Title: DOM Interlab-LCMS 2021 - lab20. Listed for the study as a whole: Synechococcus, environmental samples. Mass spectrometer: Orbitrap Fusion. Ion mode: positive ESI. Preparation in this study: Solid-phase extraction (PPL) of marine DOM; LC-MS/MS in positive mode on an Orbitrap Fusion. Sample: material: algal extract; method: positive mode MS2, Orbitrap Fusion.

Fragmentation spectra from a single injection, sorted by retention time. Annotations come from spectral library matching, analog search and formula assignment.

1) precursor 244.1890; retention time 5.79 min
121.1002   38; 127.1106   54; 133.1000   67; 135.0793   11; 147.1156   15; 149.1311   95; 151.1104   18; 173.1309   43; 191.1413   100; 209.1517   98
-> C13H26NO3+; most likely C13H22O3 as [M+NH4]+. No structure assigned.
Peaks: 121.1002 = C9H13+ | 127.1106 = C8H15O+ | 133.1000 = C10H13+ | 147.1156 = C11H15+ (loss of C2H11NO3) | 149.1311 = C11H17+ (loss of C2H9NO3) | 151.1104 = C10H15O+ (loss of C3H11NO2) | 173.1309 = C13H17+ (loss of H9NO3) | 191.1413 = C13H19O+ (loss of 2 H2O + NH3) | 209.1517 = C13H21O2+ (loss of H2O + NH3)

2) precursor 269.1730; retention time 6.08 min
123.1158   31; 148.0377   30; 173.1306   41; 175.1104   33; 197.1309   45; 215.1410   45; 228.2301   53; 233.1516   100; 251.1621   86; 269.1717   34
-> Ion formula C15H25O4+; adduct and structure open.
Peaks: 123.1158 = C9H15+ | 173.1306 = C13H17+ (loss of C2H8O4) | 175.1104 = C12H15O+ (loss of C3H10O3) | 197.1309 = C15H17+ (loss of H8O4) | 215.1410 = C15H19O+ (loss of 3 H2O) | 233.1516 = C15H21O2+ (loss of 2 H2O) | 251.1621 = C15H23O3+ (loss of H2O) | 269.1717 = C15H25O4+ (precursor)

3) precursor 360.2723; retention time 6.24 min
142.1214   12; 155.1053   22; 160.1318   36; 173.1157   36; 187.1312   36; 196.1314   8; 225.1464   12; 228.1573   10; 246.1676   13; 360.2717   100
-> C19H38NO5+; most likely C19H37NO5 as [M+H]+. No structure assigned. Class: Fatty Acyls.
Peaks: 142.1214 = C8H16NO+ | 155.1053 = C9H15O2+ | 160.1318 = C8H18NO2+ | 173.1157 = C9H17O3+ | 187.1312 = C10H19O3+ | 196.1314 = C11H18NO2+ | 228.1573 = C12H22NO3+ | 246.1676 = C12H24NO4+ | 360.2717 = C19H38NO5+ (precursor)

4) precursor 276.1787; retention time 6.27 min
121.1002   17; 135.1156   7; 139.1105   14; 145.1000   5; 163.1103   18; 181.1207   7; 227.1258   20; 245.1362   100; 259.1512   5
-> C13H26NO5+; most likely C13H22O5 as [M+NH4]+. No structure assigned.
Peaks: 121.1002 = C9H13+ | 135.1156 = C10H15+ | 139.1105 = C9H15O+ | 145.1000 = C11H13+ | 163.1103 = C11H15O+ | 181.1207 = C11H17O2+ (loss of C2H9NO3) | 227.1258 = C12H19O4+ (loss of CH7NO) | 245.1362 = C12H21O5+ (loss of CH5N) | 259.1512 = C13H23O5+ (loss of NH3)

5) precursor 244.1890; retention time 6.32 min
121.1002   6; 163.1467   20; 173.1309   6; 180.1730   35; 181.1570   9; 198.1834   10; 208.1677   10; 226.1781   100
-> C13H26NO3+; most likely C13H25NO3 as [M+H]+. No structure assigned. Class: Fatty Acyls.
Candidates for C13H25NO3 [M+H]+, with the chance of each: 13-amino-13-oxotridecanoic acid, NC(=O)CCCCCCCCCCCC(=O)O (in silico) 21% | other 79%
Peaks: 121.1002 = C9H13+ | 163.1467 = C12H19+ (loss of CH7NO3) | 173.1309 = C13H17+ (loss of H9NO3) | 180.1730 = C12H22N+ (loss of CH2O2 + H2O) | 181.1570 = C12H21O+ (loss of CH5NO2) | 198.1834 = C12H24NO+ (loss of CH2O2) | 208.1677 = C13H22NO+ (loss of 2 H2O) | 226.1781 = C13H24NO2+ (loss of H2O)

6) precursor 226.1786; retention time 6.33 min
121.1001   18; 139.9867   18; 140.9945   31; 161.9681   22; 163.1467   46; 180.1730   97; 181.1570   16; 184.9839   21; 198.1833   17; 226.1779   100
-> Ion formula C13H24NO2+; adduct and structure open. This ion alone may not settle the call.
Peaks: 121.1001 = C9H13+ | 163.1467 = C12H19+ (loss of CH5NO2) | 180.1730 = C12H22N+ (loss of CH2O2) | 181.1570 = C12H21O+ (loss of CH3NO) | 198.1833 = C12H24NO+ (loss of CO) | 226.1779 = C13H24NO2+ (precursor)

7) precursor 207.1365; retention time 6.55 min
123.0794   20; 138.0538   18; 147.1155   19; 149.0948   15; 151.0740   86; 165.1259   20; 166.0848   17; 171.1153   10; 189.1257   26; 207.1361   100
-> Ion formula C13H19O2+; adduct and structure open.
Peaks: 123.0794 = C8H11O+ (loss of C5H8O) | 147.1155 = C11H15+ (loss of C2H4O2) | 149.0948 = C10H13O+ (loss of C3H6O) | 151.0740 = C9H11O2+ (loss of C4H8) | 165.1259 = C11H17O+ (loss of C2H2O) | 171.1153 = C13H15+ (loss of 2 H2O) | 189.1257 = C13H17O+ (loss of H2O) | 207.1361 = C13H19O2+ (precursor)

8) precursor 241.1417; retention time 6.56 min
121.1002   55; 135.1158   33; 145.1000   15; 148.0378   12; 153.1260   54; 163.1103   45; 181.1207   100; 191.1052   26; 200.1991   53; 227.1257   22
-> Ion formula C13H21O4+; adduct and structure open.
Peaks: 121.1002 = C9H13+ | 135.1158 = C10H15+ | 145.1000 = C11H13+ (loss of C2H8O4) | 153.1260 = C10H17O+ (loss of C3H4O3) | 163.1103 = C11H15O+ (loss of C2H6O3) | 181.1207 = C11H17O2+ (loss of C2H4O2) | 191.1052 = C12H15O2+ (loss of CH6O2) | 227.1257 = C12H19O4+ (loss of CH2)

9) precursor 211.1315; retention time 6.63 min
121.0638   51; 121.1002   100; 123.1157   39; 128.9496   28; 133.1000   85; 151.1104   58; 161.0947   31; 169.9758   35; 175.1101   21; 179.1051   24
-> Ion formula C12H19O3+; adduct and structure open.
Peaks: 121.0638 = C8H9O+ (loss of C4H10O2) | 121.1002 = C9H13+ (loss of C3H6O3) | 123.1157 = C9H15+ (loss of C3H4O3) | 133.1000 = C10H13+ (loss of C2H6O3) | 151.1104 = C10H15O+ (loss of C2H4O2) | 161.0947 = C11H13O+ (loss of CH6O2) | 175.1101 = C12H15O+ (loss of 2 H2O) | 179.1051 = C11H15O2+ (loss of CH4O)

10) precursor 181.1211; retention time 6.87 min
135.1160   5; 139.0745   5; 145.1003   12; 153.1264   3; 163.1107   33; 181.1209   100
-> Ion formula C11H17O2+; adduct and structure open.
Peaks: 135.1160 = C10H15+ (loss of CH2O2) | 139.0745 = C8H11O2+ (loss of C3H6) | 145.1003 = C11H13+ (loss of 2 H2O) | 153.1264 = C10H17O+ (loss of CO) | 163.1107 = C11H15O+ (loss of H2O) | 181.1209 = C11H17O2+ (precursor)

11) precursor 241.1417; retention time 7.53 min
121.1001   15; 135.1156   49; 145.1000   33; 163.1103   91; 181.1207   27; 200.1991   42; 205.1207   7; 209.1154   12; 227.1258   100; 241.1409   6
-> C13H21O4+; most likely C13H20O4 as [M+H]+. No structure assigned.
Peaks: 121.1001 = C9H13+ | 135.1156 = C10H15+ | 145.1000 = C11H13+ (loss of C2H8O4) | 163.1103 = C11H15O+ (loss of C2H6O3) | 181.1207 = C11H17O2+ (loss of C2H4O2) | 205.1207 = C13H17O2+ (loss of 2 H2O) | 209.1154 = C12H17O3+ (loss of CH4O) | 227.1258 = C12H19O4+ (loss of CH2) | 241.1409 = C13H21O4+ (precursor)

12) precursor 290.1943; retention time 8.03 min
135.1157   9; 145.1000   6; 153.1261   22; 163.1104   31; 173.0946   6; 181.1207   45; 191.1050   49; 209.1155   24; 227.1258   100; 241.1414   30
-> C14H28NO5+; most likely C14H24O5 as [M+NH4]+. No structure assigned.
Peaks: 135.1157 = C10H15+ | 145.1000 = C11H13+ | 153.1261 = C10H17O+ | 163.1104 = C11H15O+ | 173.0946 = C12H13O+ | 181.1207 = C11H17O2+ | 191.1050 = C12H15O2+ (loss of C2H13NO3) | 209.1155 = C12H17O3+ (loss of C2H11NO2) | 227.1258 = C12H19O4+ (loss of C2H9NO) | 241.1414 = C13H21O4+ (loss of CH7NO)

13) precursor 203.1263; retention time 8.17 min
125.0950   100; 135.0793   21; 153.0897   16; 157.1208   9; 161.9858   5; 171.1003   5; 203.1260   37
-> Ion formula C10H19O4+; adduct and structure open.
Peaks: 125.0950 = C8H13O+ (loss of C2H6O3) | 135.0793 = C9H11O+ (loss of CH8O3) | 153.0897 = C9H13O2+ (loss of CH6O2) | 157.1208 = C9H17O2+ (loss of CH2O2) | 171.1003 = C9H15O3+ (loss of CH4O) | 203.1260 = C10H19O4+ (precursor)

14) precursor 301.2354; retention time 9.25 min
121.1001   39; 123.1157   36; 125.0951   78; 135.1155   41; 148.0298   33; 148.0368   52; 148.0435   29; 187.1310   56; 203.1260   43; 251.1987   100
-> Best ion formula, uncertain: C17H33O4+.
Candidates for C17H32O4 [M+H]+, with the chance of each: 16-methoxy-16-oxohexadecanoic acid, COC(=O)CCCCCCCCCCCCCCC(=O)O 29% | methyl 16-hydroxy-10-oxohexadecanoate, COC(=O)CCCCCCCCC(=O)CCCCCCO 4% | other 67%
Peaks: 121.1001 = C9H13+ | 123.1157 = C9H15+ | 125.0951 = C8H13O+ | 135.1155 = C10H15+ | 187.1310 = C10H19O3+ | 203.1260 = C10H19O4+ (loss of C7H14) | 251.1987 = C16H27O2+ (loss of CH6O2)

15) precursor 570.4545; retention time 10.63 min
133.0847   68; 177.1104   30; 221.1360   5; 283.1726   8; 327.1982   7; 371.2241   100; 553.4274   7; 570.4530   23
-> C29H64NO9+; most likely C29H60O9 as [M+NH4]+. No structure assigned.
Candidates for C29H60O9 [M+NH4]+, with the chance of each: CCCCCCCCCCCC(C)OCCOCCOCCOCCOCCOCCOCCOCCO 23% | CCCCCCCCCCCCCOCCOCCOCCOCCOCCOCCOCCOCCO 6% | CCCCCCC(CCCCCC)OCCOCCOCCOCCOCCOCCOCCOCCO (in silico) 3% | other 68%
Peaks: 133.0847 = C6H13O3+ | 177.1104 = C8H17O4+ | 221.1360 = C10H21O5+ | 283.1726 = C12H27O7+ | 327.1982 = C14H31O8+ | 371.2241 = C16H35O9+ | 553.4274 = C29H61O9+ (loss of NH3) | 570.4530 = C29H64NO9+ (precursor)

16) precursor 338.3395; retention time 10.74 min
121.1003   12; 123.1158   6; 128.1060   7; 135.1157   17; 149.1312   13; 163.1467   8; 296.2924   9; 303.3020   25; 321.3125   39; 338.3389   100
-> C22H43NO, seen as [M+H]+: FA 22:1 amide. Class: fatty acid amide.
Peaks: 121.1003 = C9H13+ | 123.1158 = C9H15+ | 128.1060 = C7H14NO+ | 135.1157 = C10H15+ | 149.1312 = C11H17+ | 163.1467 = C12H19+ | 296.2924 = C19H38NO+ (loss of C3H6) | 303.3020 = C22H39+ (loss of H2O + NH3) | 321.3125 = C22H41O+ (loss of NH3) | 338.3389 = C22H44NO+ (precursor)

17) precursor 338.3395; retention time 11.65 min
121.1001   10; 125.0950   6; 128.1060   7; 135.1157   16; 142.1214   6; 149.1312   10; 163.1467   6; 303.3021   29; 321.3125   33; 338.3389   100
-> [M+H]+ of C22H43NO. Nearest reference: FA 22:1 amide; the fit is partial. The chain is known only by its carbons and double bonds.
Peaks: 121.1001 = C9H13+ | 128.1060 = C7H14NO+ | 135.1157 = C10H15+ | 142.1214 = C8H16NO+ | 149.1312 = C11H17+ | 163.1467 = C12H19+ | 303.3021 = C22H39+ (loss of H2O + NH3) | 321.3125 = C22H41O+ (loss of NH3) | 338.3389 = C22H44NO+ (precursor)

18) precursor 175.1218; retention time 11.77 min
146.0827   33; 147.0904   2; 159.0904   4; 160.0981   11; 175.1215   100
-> C11H15N2+; most likely C11H14N2 as [M+H]+. No structure assigned.
Candidates, with the chance of each: 6-methyl-2-propyl-1H-benzimidazole, CCCc1nc2ccc(C)cc2[nH]1 as [M+H]+ 19% | 1-ethyl-2,3-dimethylbenzimidazol-3-ium, CCn1c(C)[n+](C)c2ccccc21 as [M]+ 3% | other 78%
Peaks: 146.0827 = C9H10N2+• | 147.0904 = C9H11N2+ (loss of C2H4) | 159.0904 = C10H11N2+ (loss of CH4) | 160.0981 = C10H12N2+• | 175.1215 = C11H15N2+ (precursor)

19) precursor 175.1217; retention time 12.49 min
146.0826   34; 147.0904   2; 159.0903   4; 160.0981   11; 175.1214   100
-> C11H15N2+; most likely C11H14N2 as [M+H]+. No structure assigned.
Candidates, with the chance of each: 6-methyl-2-propyl-1H-benzimidazole, CCCc1nc2ccc(C)cc2[nH]1 as [M+H]+ 19% | 1-ethyl-2,3-dimethylbenzimidazol-3-ium, CCn1c(C)[n+](C)c2ccccc21 as [M]+ 3% | other 78%
Peaks: 146.0826 = C9H10N2+• | 147.0904 = C9H11N2+ (loss of C2H4) | 159.0903 = C10H11N2+ (loss of CH4) | 160.0981 = C10H12N2+• | 175.1214 = C11H15N2+ (precursor)

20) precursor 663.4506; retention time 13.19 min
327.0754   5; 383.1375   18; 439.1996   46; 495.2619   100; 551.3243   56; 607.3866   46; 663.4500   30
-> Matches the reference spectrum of Tris(2,4-di-tert-butylphenyl)phosphate. Formula C42H63O4P, ion [M+H]+, structure CC(C)(C)c1ccc(OP(=O)(Oc2ccc(C(C)(C)C)cc2C(C)(C)C)Oc2ccc(C(C)(C)C)cc2C(C)(C)C)c(C(C)(C)C)c1. (Organic acids and derivatives > Organic phosphoric acids and derivatives).
Peaks: 383.1375 = C22H24O4P+ | 439.1996 = C26H32O4P+ | 495.2619 = C30H40O4P+ | 551.3243 = C34H48O4P+ | 607.3866 = C38H56O4P+ (loss of C4H8) | 663.4500 = C42H64O4P+ (precursor)
